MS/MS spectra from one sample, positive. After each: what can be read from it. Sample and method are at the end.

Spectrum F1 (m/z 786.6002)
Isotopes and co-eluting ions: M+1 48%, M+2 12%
[184.0731, 100] = C5H15NO4P+ | [185.0765, 13] | [124.9996, 7] = C2H6O4P+ | [86.0962, 6] = C5H12N+
-> Composition C44H85NO8P+; not identified further. Class: Glycerophospholipids. Confidence 1.00. RT 453 s. CE 35.

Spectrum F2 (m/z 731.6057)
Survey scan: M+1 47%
[184.0744, 100] = C12H10NO+ | [86.0968, 6] = C5H12N+ | [731.6116, 5] = C41H84N2O6P+ precursor | [125.0005, 5] = C2H6O4P+
-> Composition C41H84N2O6P+; not identified further. Confidence 1.00. RT 449 s. CE 35.

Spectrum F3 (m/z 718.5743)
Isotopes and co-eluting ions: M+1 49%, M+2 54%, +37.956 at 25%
[184.0744, 100] = C12H10NO+ | [718.5795, 17] = C40H81NO7P+ precursor | [577.5228, 11] | [86.0968, 9] = C5H12N+ | [125.0005, 6] = C2H6O4P+
-> Likely formula C40H80NO7P ([M+H]+, ion C40H81NO7P+). Class: Glycerophospholipids. Confidence 0.97. RT 466 s. CE 35.

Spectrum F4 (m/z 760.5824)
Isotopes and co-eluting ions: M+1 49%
[184.0732, 100] = C5H15NO4P+ | [185.0766, 18] | [133.0858, 6] | [86.0962, 6] = C5H12N+ | [124.9995, 5] = C2H6O4P+ | [89.0595, 5] | [109.1009, 3] | [177.1126, 3] | [393.2268, 3] | [509.4004, 3] | [552.4440, 3] | [546.1506, 3] | [655.0198, 2] | [450.2839, 2] | [317.3744, 2] | [238.9373, 2] | [242.8025, 2] | [371.3410, 2]
-> [M+H]+ of PC 34:1, C42H82NO8P (rule-based lipid annotation). RT 465 s. CE 35.

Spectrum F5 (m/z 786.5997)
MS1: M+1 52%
[184.0732, 100] = C5H15NO4P+ | [185.0766, 14] | [124.9996, 8] = C2H6O4P+ | [86.0962, 7] = C5H12N+
-> Composition C44H85NO8P+; not identified further. Class: Glycerophospholipids. Confidence 1.00. RT 456 s. CE 35.

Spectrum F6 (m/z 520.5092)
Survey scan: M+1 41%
[264.2685, 100] = C18H34N+ | [520.5092, 16] = C34H66NO2+ precursor | [282.2791, 12] = C18H36NO+ | [252.2685, 8] = C17H34N+ | [502.4988, 4] | [82.0650, 3]
-> Composition C34H66NO2+; not identified further. Class: Sphingolipids. Confidence 1.00. RT 462 s. CE 35.

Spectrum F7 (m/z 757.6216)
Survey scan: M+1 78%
[184.0732, 100] = C5H15NO4P+ | [86.0962, 7] = C5H12N+ | [124.9996, 7] = C2H6O4P+ | [698.4816, 4] | [757.6212, 3] = C43H86N2O6P+ precursor | [146.9816, 3]
-> [M+H]+ of SM 38:2;O2, C43H85N2O6P. Confidence 0.96. RT 447 s. CE 35.

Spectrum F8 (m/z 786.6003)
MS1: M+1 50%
[184.0732, 100] = C5H15NO4P+ | [185.0767, 12] | [86.0962, 6] = C5H12N+ | [124.9996, 6] = C2H6O4P+
-> Composition C44H85NO8P+; not identified further. Class: Glycerophospholipids. Confidence 1.00. RT 462 s. CE 35.

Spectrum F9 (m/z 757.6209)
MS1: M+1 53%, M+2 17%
[184.0732, 100] = C5H15NO4P+ | [86.0962, 6] = C5H12N+ | [124.9996, 5] = C2H6O4P+ | [757.6235, 4] = C43H86N2O6P+ precursor
-> [M+H]+ of SM 38:2;O2, C43H85N2O6P. Confidence 0.96. RT 450 s. CE 35.

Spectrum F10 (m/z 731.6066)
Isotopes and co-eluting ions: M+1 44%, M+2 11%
[184.0744, 100] = C12H10NO+ | [86.0968, 7] = C5H12N+ | [125.0005, 5] = C2H6O4P+ | [731.6113, 4] = C41H84N2O6P+ precursor
-> Composition C41H84N2O6P+; not identified further. Confidence 1.00. RT 452 s. CE 35.

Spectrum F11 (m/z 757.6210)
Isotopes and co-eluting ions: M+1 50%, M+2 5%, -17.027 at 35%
[184.0732, 100] = C5H15NO4P+ | [124.9996, 5] = C2H6O4P+ | [86.0962, 4] = C5H12N+ | [757.6227, 4] = C43H86N2O6P+ precursor
-> [M+H]+ of SM 38:2;O2, C43H85N2O6P. Confidence 0.96. RT 456 s. CE 35.

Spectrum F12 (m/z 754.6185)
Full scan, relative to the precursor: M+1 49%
[549.4875, 100] = C35H65O4+ | [521.4565, 28] = C33H61O4+ | [483.3312, 23] = C27H47O7+ | [311.2578, 21] = C19H35O3+ | [313.2737, 18] = C19H37O3+ | [719.5788, 17] = C44H79O7+ loss of H2O + NH3 | [339.2897, 16] = C21H39O3+ | [481.3166, 15] | [125.0594, 15] = C7H9O2+ | [509.3842, 14] = C30H53O6+ | [575.5014, 12] = C37H67O4+ | [111.0439, 10] = C6H7O2+ | [754.6159, 10] = C44H84NO8+ precursor | [369.3520, 10] = C27H45+ | [483.3667, 10] = C28H51O6+ | [509.3446, 10] | [455.2993, 9] = C25H43O7+ | [95.0854, 9] = C7H11+
-> Likely formula C44H80O8 ([M+NH4]+, ion C44H84NO8+). Confidence 0.74. RT 457 s. CE 35.

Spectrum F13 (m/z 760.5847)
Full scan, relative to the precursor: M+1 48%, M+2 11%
[184.0732, 100] = C5H15NO4P+ | [760.5852, 13] = C42H83NO8P+ precursor | [86.0962, 6] = C5H12N+ | [124.9996, 5] = C2H6O4P+
-> Likely formula C42H82NO8P ([M+H]+, ion C42H83NO8P+). Class: Glycerophospholipids. Confidence 0.94. RT 449 s. CE 35.

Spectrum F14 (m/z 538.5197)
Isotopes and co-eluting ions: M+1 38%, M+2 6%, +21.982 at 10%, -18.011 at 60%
[264.2684, 100] = C18H34N+ | [520.5085, 19] = C34H66NO2+ loss of H2O | [282.2790, 12] = C18H36NO+ | [252.2684, 9] = C17H34N+ | [502.4987, 4] = C34H64NO+ loss of 2 H2O | [82.0650, 3]
-> Cer 18:1;O2/16:0, C34H67NO3, [M+H]+; ceramide by its class-specific fragments. Double-bond positions are not determined. RT 462 s. CE 35.

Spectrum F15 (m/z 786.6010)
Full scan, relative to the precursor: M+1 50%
[184.0732, 100] = C5H15NO4P+ | [185.0767, 12] | [124.9996, 7] = C2H6O4P+ | [86.0962, 6] = C5H12N+
-> Composition C44H85NO8P+; not identified further. Class: Glycerophospholipids. Confidence 1.00. RT 459 s. CE 35.

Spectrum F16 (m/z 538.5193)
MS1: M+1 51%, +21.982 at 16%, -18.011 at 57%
[264.2685, 100] = C18H34N+ | [282.2791, 47] = C18H36NO+ | [520.5082, 23] = C34H66NO2+ loss of H2O | [252.2686, 12] = C17H34N+ | [502.4979, 5] = C34H64NO+ loss of 2 H2O | [89.0597, 5] | [82.0651, 3] | [283.2825, 3] | [283.2634, 3] | [490.4995, 2]
-> Fragments are those of a ceramide. Mass fits Cer 18:1;O2/16:0, C34H67NO3, as [M+H]+. RT 458 s. CE 35.

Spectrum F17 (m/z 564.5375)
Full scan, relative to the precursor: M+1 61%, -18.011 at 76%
[262.2527, 100] = C18H32N+ | [264.2683, 70] = C18H34N+ | [546.5248, 37] = C36H68NO2+ loss of H2O | [280.2633, 11] = C18H34NO+ | [282.2791, 11] = C18H36NO+ | [250.2527, 10] = C17H32N+ | [528.5142, 10] = C36H66NO+ loss of 2 H2O | [89.0594, 7] | [82.0649, 6] = C5H8N+ | [359.0293, 5] | [252.2683, 5] = C17H34N+ | [516.5142, 3] | [529.4529, 3] | [93.0697, 3] | [429.0878, 3] | [223.0634, 3] | [133.0854, 2] | [95.0853, 2]
-> Level 3: Cer 36:2;O2 | C36H69NO3 | [M+H]+. Only the total of carbons and double bonds is known. RT 467 s. CE 35.

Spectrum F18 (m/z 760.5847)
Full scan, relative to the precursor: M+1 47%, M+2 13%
[184.0732, 100] = C5H15NO4P+ | [760.5845, 19] = C42H83NO8P+ precursor | [124.9996, 6] = C2H6O4P+ | [86.0963, 5] = C5H12N+
-> Likely formula C42H82NO8P ([M+H]+, ion C42H83NO8P+). Class: Glycerophospholipids. Confidence 0.94. RT 452 s. CE 35.

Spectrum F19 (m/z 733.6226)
[184.0732, 100] = C5H15NO4P+ | [124.9996, 6] = C2H6O4P+ | [733.6235, 6] = C41H86N2O6P+ precursor | [86.0962, 5] = C5H12N+ | [89.0595, 5] | [133.0857, 4]
-> Likely formula C41H85N2O6P ([M+H]+, ion C41H86N2O6P+). Class: Sphingolipids. Confidence 0.91. RT 462 s. CE 35.

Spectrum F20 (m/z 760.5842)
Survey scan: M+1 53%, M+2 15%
[184.0732, 100] = C5H15NO4P+ | [760.5848, 18] = C42H83NO8P+ precursor | [124.9997, 6] = C2H6O4P+ | [86.0963, 5] = C5H12N+
-> Likely formula C42H82NO8P ([M+H]+, ion C42H83NO8P+). Class: Glycerophospholipids. Confidence 0.94. RT 456 s. CE 35.

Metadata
Source: Homo sapiens
Mass spectrometer: Obitrap ID-X Tribrid
Study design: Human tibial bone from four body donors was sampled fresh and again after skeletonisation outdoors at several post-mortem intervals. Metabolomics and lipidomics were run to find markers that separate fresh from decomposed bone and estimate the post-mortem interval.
This injection: material: tibial bone; clinical group: deceased body donor; time: 2-10 days (fresh, pre-placement); decomposition stage: Fresh; method: reversed-phase C18, positive ESI, lipidomics
Study: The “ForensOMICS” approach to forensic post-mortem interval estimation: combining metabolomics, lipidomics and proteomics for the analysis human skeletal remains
